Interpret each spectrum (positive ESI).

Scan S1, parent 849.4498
{70.065, 55}(C4H8N+) {72.081, 8}(C4H10N+) {84.081, 3} {86.097, 43}(C5H12N+) {110.071, 4}(C5H8N3+) {120.081, 5}(C8H10N+) {130.065, 8}(C9H8N+) {132.081, 3} {155.082, 5}(C7H11N2O2+) {159.092, 100}(C10H11N2+) {169.134, 87}(C9H17N2O+) {170.060, 5}(C11H8NO+) {173.092, 3} {182.081, 4} {184.073, 4} {185.165, 4}(C10H21N2O+) {187.087, 7}(C11H11N2O+) {197.128, 78}(C10H17N2O2+) {213.160, 4} {284.140, 4} {295.165, 17}(C15H23N2O4+) {310.212, 20}(C16H28N3O3+) {341.161, 9}(C18H21N4O3+) {383.208, 6}(C21H27N4O3+) {491.287, 19}
Result: Likely formula C43H60N8O10 ([M+H]+, ion C43H61N8O10+). Likely class: Polypeptides. (p = 0.94). RT = 222 s

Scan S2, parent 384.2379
{55.055, 68}(C4H7+) {67.055, 71}(C5H7+) {69.070, 41}(C5H9+) {79.054, 64}(C6H7+) {81.034, 41}(C5H5O+) {81.070, 100}(C6H9+) {83.049, 40}(C5H7O+) {83.086, 70}(C6H11+) {91.054, 61}(C7H7+) {93.070, 65}(C7H9+) {95.049, 78}(C6H7O+) {97.065, 43}(C6H9O+) {101.060, 66}(C5H9O2+) {105.070, 59}(C8H9+) {107.049, 51}(C7H7O+) {107.086, 47}(C8H11+) {109.065, 52}(C7H9O+) {109.101, 47}(C8H13+) {111.044, 85}(C6H7O2+) {111.080, 53}(C7H11O+) {113.060, 30}(C6H9O2+) {117.070, 41}(C9H9+) {119.085, 44}(C9H11+) {121.065, 38}(C8H9O+) {125.060, 45}(C7H9O2+) {129.055, 44}(C6H9O3+) {131.086, 43}(C10H11+) {133.101, 53}(C10H13+) {137.060, 77}(C8H9O2+) {145.101, 36}(C11H13+) {147.117, 45}(C11H15+) {155.070, 35}(C8H11O3+) {159.117, 46}(C12H15+) {177.091, 41}(C11H13O2+) {187.112, 39}(C13H15O+) {237.112, 41}(C13H17O4+)
Result: Likely formula C20H30O6 ([M+NH4]+, ion C20H34NO6+). (p = 0.93). RT = 231 s

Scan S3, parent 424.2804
{55.055, 2}(C4H7+) {67.055, 3}(C5H7+) {70.065, 6}(C4H8N+) {79.054, 2}(C6H7+) {81.070, 3}(C6H9+) {83.060, 2} {83.086, 3}(C6H11+) {84.081, 3}(C5H10N+) {86.096, 7}(C5H12N+) {93.070, 3}(C7H9+) {95.060, 6}(C5H7N2+) {95.086, 2}(C7H11+) {97.101, 6}(C7H13+) {104.107, 2}(C5H14NO+) {107.085, 3}(C8H11+) {109.101, 2} {110.071, 55}(C5H8N3+) {112.087, 7}(C5H10N3+) {118.086, 3}(C5H12NO2+) {120.081, 6}(C8H10N+) {125.096, 6}(C8H13O+) {129.102, 2} {130.086, 2} {156.077, 30}(C6H10N3O2+) {162.058, 4} {184.073, 2} {378.275, 26}(C21H36N3O3+) {380.291, 2}(C21H38N3O3+) {424.280, 100}(C22H38N3O5+ (precursor))
Result: Likely formula C22H37N3O5 ([M+H]+, ion C22H38N3O5+). (p = 0.88). RT = 215 s.
Ranked candidates for C22H37N3O5 [M+H]+: O=C(O)CCCCCCCCCCCCCCC(=O)NC(Cc1cnc[nH]1)C(=O)O (in silico) 0.21 | something else 0.79

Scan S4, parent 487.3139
{86.097, 100}(C5H12N+) {137.046, 17}(C5H5N4O+) {150.058, 4} {225.123, 19}(C11H17N2O3+) {243.134, 9}(C11H19N2O4+) {245.186, 6}(C12H25N2O3+)
Result: Ion formula C23H43N4O7+; adduct and structure open. (p = 1.00). RT = 231 s

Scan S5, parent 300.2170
{60.081, 6}(C3H10N+) {69.070, 6}(C5H9+) {85.029, 100}(C4H5O2+) {95.086, 3} {104.107, 3} {139.112, 11}(C9H15O+) {157.122, 4} {241.144, 23}(C13H21O4+) {300.218, 37}(C16H30NO4+ (precursor))
Result: Lipid: CAR 9:1 (C16H29NO4, [M+H]+). RT = 232 s

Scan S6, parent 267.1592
{67.055, 7}(C5H7+) {69.070, 4} {81.070, 5}(C6H9+) {85.065, 3} {93.070, 6}(C7H9+) {95.049, 7}(C6H7O+) {95.086, 5}(C7H11+) {105.070, 6}(C8H9+) {107.086, 4}(C8H11+) {109.101, 100}(C8H13+) {111.044, 7}(C6H7O2+) {119.086, 4}(C9H11+) {121.101, 4} {127.112, 11}(C8H15O+) {133.101, 4} {147.080, 9}(C10H11O+) {161.096, 3} {161.132, 8}(C12H17+) {189.127, 22}(C13H17O+) {207.138, 17}(C13H19O2+) {221.153, 12}(C14H21O2+) {231.138, 4}(C15H19O2+) {249.147, 16}(C15H21O3+) {267.158, 4}(C15H23O4+ (precursor))
Result: Ion formula C15H23O4+; adduct and structure open. (p = 1.00). RT = 238 s

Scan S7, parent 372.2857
{81.070, 3} {86.097, 100}(C5H12N+) {104.107, 3} {137.046, 4} {146.118, 22}(C7H16NO2+) {199.180, 49}(C11H23N2O+) {227.175, 12}(C12H23N2O2+)
Result: Likely formula C19H37N3O4 ([M+H]+, ion C19H38N3O4+). (p = 0.96). RT = 229 s

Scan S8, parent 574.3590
{70.065, 100}(C4H8N+) {72.081, 17}(C4H10N+) {84.081, 3} {86.096, 29}(C5H12N+) {104.107, 7}(C5H14NO+) {110.071, 4} {118.086, 5}(C5H12NO2+) {120.081, 30}(C8H10N+) {136.076, 3} {183.149, 68}(C10H19N2O+) {184.073, 13}(C9H12O4+•) {201.124, 3} {211.144, 51}(C11H19N2O2+) {217.133, 4}(C13H17N2O+) {219.149, 14}(C13H19N2O+) {231.170, 11}(C11H23N2O3+) {245.129, 4} {247.144, 9}(C14H19N2O2+) {328.223, 49}(C16H30N3O4+) {344.197, 3}
Result: Likely formula C30H47N5O6 ([M+H]+, ion C30H48N5O6+). Likely class: Polypeptides. (p = 0.97). RT = 219 s

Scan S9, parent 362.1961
{69.070, 18}(C5H9+) {111.117, 16}(C8H15+) {132.081, 32}(C9H10N+) {178.086, 100}(C10H12NO2+) {224.092, 32}(C11H14NO4+) {362.197, 4}(C20H28NO5+ (precursor))
Result: Likely formula C20H27NO5 ([M+H]+, ion C20H28NO5+). Likely class: Carboxylic acids and derivatives. (p = 0.75). RT = 233 s

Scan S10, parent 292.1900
{119.073, 4} {120.081, 16}(C8H10N+) {130.065, 3} {228.175, 10}(C16H22N+) {246.185, 100}(C16H24NO+) {292.191, 13}(C17H26NO3+ (precursor))
Result: Likely formula C17H25NO3 ([M+H]+, ion C17H26NO3+). Likely class: Carboxylic acids and derivatives. (p = 0.98). RT = 243 s.
Ranked candidates for C17H25NO3 [M+H]+: CCCCCCC(=O)CNC(Cc1ccccc1)C(=O)O (in silico) 0.20 | something else 0.80

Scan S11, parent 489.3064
{70.065, 100}(C4H8N+) {71.069, 4} {72.081, 4} {84.081, 5}(C5H10N+) {86.096, 51}(C5H12N+) {110.071, 4}(C5H8N3+) {116.071, 3} {118.086, 10}(C5H12NO2+) {120.081, 15}(C8H10N+) {130.065, 5}(C9H8N+) {131.068, 3} {137.046, 11}(C5H5N4O+) {159.092, 10}(C10H11N2+) {160.095, 5} {170.060, 8}(C11H8NO+) {171.063, 5} {183.149, 40}(C10H19N2O+) {188.071, 3} {205.098, 3} {211.144, 25}(C11H19N2O2+) {217.135, 8} {229.155, 19}(C11H21N2O3+) {233.164, 4} {245.129, 6}(C14H17N2O2+) {279.171, 4} {302.150, 7}(C16H20N3O3+) {303.153, 9} {324.228, 3} {376.224, 6}(C20H30N3O4+)
Result: Likely formula C26H40N4O5 ([M+H]+, ion C26H41N4O5+). Likely class: Polypeptides. (p = 0.95). RT = 218 s.
Ranked candidates for C26H40N4O5 [M+H]+: CCC(C)C(NC(=O)C(NC(=O)C1CCCN1C(=O)C(N)Cc1ccccc1)C(C)CC)C(=O)O (in silico) 0.08 | CCC(C)C(NC(=O)C1CCCN1C(=O)C(N)Cc1ccccc1)C(=O)NC(CC(C)C)C(=O)O (in silico) 0.04 | CCC(C)C(NC(=O)C(CC(C)C)NC(=O)C1CCCN1C(=O)C(N)Cc1ccccc1)C(=O)O (in silico) 0.03 | something else 0.85

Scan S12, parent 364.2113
{67.055, 5}(C5H7+) {70.065, 7}(C4H8N+) {72.081, 4} {79.054, 6}(C6H7+) {81.070, 8}(C6H9+) {84.081, 5}(C5H10N+) {86.096, 9}(C5H12N+) {91.054, 8}(C7H7+) {93.070, 7}(C7H9+) {95.049, 4} {95.085, 8}(C7H11+) {97.065, 3} {104.107, 7}(C5H14NO+) {105.070, 8}(C8H9+) {107.049, 4}(C7H7O+) {107.085, 5}(C8H11+) {109.065, 5}(C7H9O+) {109.101, 4} {119.086, 5}(C9H11+) {120.081, 16}(C8H10N+) {121.065, 5}(C8H9O+) {130.065, 4} {131.086, 4}(C10H11+) {137.046, 16} {156.080, 4}(C11H10N+) {166.086, 4} {184.073, 7} {268.169, 7}(C18H22NO+) {276.161, 5} {286.180, 38}(C18H24NO2+) {300.197, 4} {304.191, 14}(C18H26NO3+) {318.206, 100}(C19H28NO3+) {346.205, 5} {346.239, 4} {364.211, 37}(C20H30NO5+ (precursor))
Result: Likely formula C20H29NO5 ([M+H]+, ion C20H30NO5+). (p = 0.93). RT = 238 s

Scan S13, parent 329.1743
{57.034, 18}(C3H5O+) {67.055, 18}(C5H7+) {79.054, 23}(C6H7+) {81.070, 29}(C6H9+) {91.054, 25}(C7H7+) {93.070, 23}(C7H9+) {95.049, 22}(C6H7O+) {105.070, 22}(C8H9+) {107.049, 24}(C7H7O+) {109.065, 34}(C7H9O+) {117.070, 24}(C9H9+) {119.086, 21}(C9H11+) {121.065, 34}(C8H9O+) {129.070, 25}(C10H9+) {131.085, 25}(C10H11+) {135.081, 19}(C9H11O+) {143.086, 25}(C11H11+) {145.065, 19}(C10H9O+) {145.101, 19}(C11H13+) {147.080, 31}(C10H11O+) {149.060, 24}(C9H9O2+) {155.085, 20}(C12H11+) {157.101, 19}(C12H13+) {159.080, 35}(C11H11O+) {161.096, 21}(C11H13O+) {171.117, 18}(C13H15+) {173.096, 21}(C12H13O+) {185.096, 24}(C13H13O+) {199.112, 36}(C14H15O+) {201.091, 18}(C13H13O2+) {265.158, 26}(C19H21O+) {269.153, 19}(C18H21O2+) {283.169, 22}(C19H23O2+) {293.154, 25}(C20H21O2+) {311.164, 56}(C20H23O3+) {329.175, 100}(C20H25O4+ (precursor))
Result: Ion formula C20H25O4+; adduct and structure open. (p = 1.00). RT = 230 s

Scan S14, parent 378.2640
{58.066, 7}(C3H8N+) {67.055, 5}(C5H7+) {69.070, 4}(C5H9+) {70.065, 13}(C4H8N+) {72.081, 6}(C4H10N+) {79.054, 4}(C6H7+) {81.070, 7}(C6H9+) {84.081, 8}(C5H10N+) {86.096, 15}(C5H12N+) {91.054, 4}(C7H7+) {93.070, 5}(C7H9+) {95.086, 7}(C7H11+) {97.065, 3}(C6H9O+) {104.107, 8}(C5H14NO+) {105.070, 5}(C8H9+) {107.049, 5}(C7H7O+) {107.085, 5}(C8H11+) {109.065, 5}(C7H9O+) {110.072, 7} {119.086, 4}(C9H11+) {120.081, 10}(C8H10N+) {129.102, 4} {135.081, 4}(C9H11O+) {137.046, 13} {152.057, 4} {152.106, 5}(C9H14NO+) {166.123, 4}(C10H16NO+) {178.159, 6}(C12H20N+) {180.102, 4}(C10H14NO2+) {184.073, 10}(C9H12O4+•) {194.153, 8}(C12H20NO+) {222.185, 9}(C14H24NO+) {251.188, 45}(C15H25NO2+•) {360.221, 3} {360.254, 3}(C22H34NO3+) {378.265, 100}(C22H36NO4+ (precursor))
Result: Ion formula C22H36NO4+; adduct and structure open. (p = 0.91). RT = 216 s

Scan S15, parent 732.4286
{70.065, 100}(C4H8N+) {72.081, 21}(C4H10N+) {81.069, 4}(C6H9+) {84.044, 7}(C4H6NO+) {84.081, 17}(C5H10N+) {86.096, 89}(C5H12N+) {91.864, 5} {104.107, 11}(C5H14NO+) {110.071, 11}(C5H8N3+) {120.081, 70}(C8H10N+) {129.102, 9}(C6H13N2O+) {130.048, 4} {143.118, 12}(C7H15N2O+) {157.097, 14}(C7H13N2O2+) {159.091, 10}(C10H11N2+) {167.081, 22}(C8H11N2O2+) {171.113, 14}(C8H15N2O2+) {173.128, 14}(C8H17N2O2+) {183.149, 8}(C10H19N2O+) {184.073, 18}(C9H12O4+•) {185.092, 34}(C8H13N2O3+) {186.091, 4}(C12H12NO+) {201.123, 10}(C9H17N2O3+) {217.134, 8}(C13H17N2O+) {231.170, 6}(C11H23N2O3+) {255.983, 4} {280.166, 12}(C14H22N3O3+) {298.175, 7} {335.107, 4} {346.773, 4} {355.076, 5} {375.431, 5} {415.257, 23} {439.184, 5} {728.542, 6}
Result: Likely formula C36H57N7O9 ([M+H]+, ion C36H58N7O9+). (p = 0.93). RT = 218 s

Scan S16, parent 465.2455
{67.055, 4}(C5H7+) {69.070, 4}(C5H9+) {70.065, 10}(C4H8N+) {72.081, 6}(C4H10N+) {79.054, 4}(C6H7+) {81.033, 2}(C5H5O+) {81.070, 4}(C6H9+) {84.081, 7}(C5H10N+) {86.097, 16}(C5H12N+) {91.054, 3}(C7H7+) {93.070, 4}(C7H9+) {95.049, 2}(C6H7O+) {95.085, 3}(C7H11+) {104.107, 6}(C5H14NO+) {105.070, 3}(C8H9+) {107.049, 3}(C7H7O+) {107.085, 2}(C8H11+) {109.064, 3}(C7H9O+) {110.071, 5}(C5H8N3+) {117.070, 3}(C9H9+) {118.086, 5}(C5H12NO2+) {120.081, 9}(C8H10N+) {129.069, 3}(C10H9+) {129.102, 2}(C6H13N2O+) {131.085, 3}(C10H11+) {132.102, 3}(C6H14NO2+) {137.046, 12}(C5H5N4O+) {145.100, 3}(C11H13+) {152.056, 3} {156.077, 3}(C6H10N3O2+) {159.092, 5}(C10H11N2+) {175.086, 3}(C10H11N2O+) {184.074, 8} {279.120, 21}(C11H15N6O3+) {335.145, 5}(C14H19N6O4+) {465.244, 100}(C21H33N6O6+ (precursor))
Result: Ion C21H33N6O6+; neutral C21H32N6O6, RDBE 9; structure open. RT = 241 s

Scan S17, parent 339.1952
{67.055, 12}(C5H7+) {79.054, 17}(C6H7+) {81.070, 17}(C6H9+) {91.054, 15}(C7H7+) {93.070, 16}(C7H9+) {95.049, 12}(C6H7O+) {95.086, 10}(C7H11+) {105.070, 15}(C8H9+) {107.049, 10}(C7H7O+) {107.086, 10}(C8H11+) {109.065, 10}(C7H9O+) {117.070, 15}(C9H9+) {119.085, 15}(C9H11+) {129.070, 13}(C10H9+) {131.086, 16}(C10H11+) {135.080, 11}(C9H11O+) {143.086, 16}(C11H11+) {145.101, 10}(C11H13+) {147.081, 10}(C10H11O+) {155.085, 14}(C12H11+) {157.101, 12}(C12H13+) {159.081, 10}(C11H11O+) {167.086, 12}(C13H11+) {169.101, 17}(C13H13+) {181.101, 14}(C14H13+) {183.117, 16}(C14H15+) {185.096, 12}(C13H13O+) {195.117, 12}(C15H15+) {207.117, 11}(C16H15+) {209.133, 10}(C16H17+) {211.112, 13}(C15H15O+) {225.128, 11}(C16H17O+) {293.191, 11}(C21H25O+) {303.173, 16}(C22H23O+) {321.185, 40}(C22H25O2+) {339.196, 100}(C22H27O3+ (precursor))
Result: Ion formula C22H27O3+; adduct and structure open. (p = 1.00). RT = 237 s

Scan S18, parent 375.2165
{67.055, 42}(C5H7+) {69.070, 39} {71.049, 28} {79.054, 53}(C6H7+) {81.070, 70}(C6H9+) {91.054, 55}(C7H7+) {93.070, 57}(C7H9+) {95.049, 46}(C6H7O+) {95.086, 45}(C7H11+) {97.065, 39} {105.070, 51}(C8H9+) {107.049, 40}(C7H7O+) {107.085, 38}(C8H11+) {109.065, 77}(C7H9O+) {117.070, 47}(C9H9+) {119.085, 47}(C9H11+) {121.065, 31}(C8H9O+) {123.080, 28} {129.070, 38}(C10H9+) {131.086, 57}(C10H11+) {133.065, 36}(C9H9O+) {133.101, 33}(C10H13+) {135.080, 41}(C9H11O+) {137.046, 44} {143.085, 37}(C11H11+) {145.065, 28}(C10H9O+) {145.101, 34}(C11H13+) {147.080, 42}(C10H11O+) {149.096, 38}(C10H13O+) {157.101, 35}(C12H13+) {159.080, 37}(C11H11O+) {161.096, 42}(C11H13O+) {177.091, 29}(C11H13O2+) {339.195, 48} {357.205, 75}(C22H29O4+) {375.215, 100}(C22H31O5+ (precursor))
Result: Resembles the [M+H]+ spectrum of Bufarenogin (CC12CCC(O)CC1CCC1C2C(=O)C(O)C2(C)C(c3ccc(=O)oc3)CCC12O, m/z 417.2272); the precursor differs by -C2H2O. Formula C22H30O5, [M+H]+. The link is tentative. RT = 235 s

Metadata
Source given for the study: environmental samples
Mass spectrometer: Q Exactive
This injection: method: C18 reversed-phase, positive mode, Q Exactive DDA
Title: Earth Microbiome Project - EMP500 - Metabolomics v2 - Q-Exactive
